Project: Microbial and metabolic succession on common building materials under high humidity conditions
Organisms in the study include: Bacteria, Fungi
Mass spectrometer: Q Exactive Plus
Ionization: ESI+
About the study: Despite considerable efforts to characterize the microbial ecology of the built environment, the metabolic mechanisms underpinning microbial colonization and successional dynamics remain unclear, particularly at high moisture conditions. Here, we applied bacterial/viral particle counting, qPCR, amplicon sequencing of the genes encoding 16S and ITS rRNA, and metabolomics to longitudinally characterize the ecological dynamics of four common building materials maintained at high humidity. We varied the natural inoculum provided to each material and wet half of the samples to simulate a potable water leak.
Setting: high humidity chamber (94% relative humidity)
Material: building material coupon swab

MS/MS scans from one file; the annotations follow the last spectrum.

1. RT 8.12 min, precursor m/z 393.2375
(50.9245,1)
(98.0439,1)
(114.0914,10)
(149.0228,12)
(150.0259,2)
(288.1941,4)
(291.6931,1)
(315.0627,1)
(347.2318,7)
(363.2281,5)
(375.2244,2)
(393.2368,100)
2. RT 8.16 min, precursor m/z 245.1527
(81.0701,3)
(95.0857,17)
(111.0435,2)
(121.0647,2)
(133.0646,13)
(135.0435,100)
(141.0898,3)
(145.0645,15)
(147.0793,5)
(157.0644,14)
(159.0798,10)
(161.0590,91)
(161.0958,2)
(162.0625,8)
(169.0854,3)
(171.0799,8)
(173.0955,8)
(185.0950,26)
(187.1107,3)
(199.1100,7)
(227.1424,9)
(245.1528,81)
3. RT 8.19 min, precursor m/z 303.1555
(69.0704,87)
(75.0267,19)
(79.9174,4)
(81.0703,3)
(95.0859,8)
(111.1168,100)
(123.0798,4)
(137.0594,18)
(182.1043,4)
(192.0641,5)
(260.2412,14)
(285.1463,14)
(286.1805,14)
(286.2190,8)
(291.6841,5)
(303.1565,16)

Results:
1 (393.2375): Tentative composition C21H33N2O5+.
Assigned peaks: m/z 393.2368 precursor; m/z 363.2281 C20H31N2O4+; m/z 347.2318 C20H31N2O3+; m/z 288.1941 C18H26NO2+; m/z 149.0228 C8H5O3+; m/z 114.0914 C6H12NO+
2 (245.1527): The ion is C16H21O2+.
Assigned peaks: m/z 245.1528 precursor; m/z 227.1424 C16H19O+; m/z 185.0950 C13H13O+; m/z 173.0955 C12H13O+; m/z 171.0799 C12H11O+; m/z 161.0590 C10H9O2+; m/z 159.0798 C11H11O+; m/z 157.0644 C11H9O+; m/z 145.0645 C10H9O+; m/z 135.0435 C8H7O2+; m/z 133.0646 C9H9O+; m/z 95.0857 C7H11+
3 (303.1555): The ion is C16H24NaO4+. This ion alone may not settle the call.
Assigned peaks: m/z 303.1565 precursor; m/z 285.1463 C16H22NaO3+; m/z 137.0594 C8H9O2+; m/z 111.1168 C8H15+; m/z 95.0859 C7H11+; m/z 69.0704 C5H9+
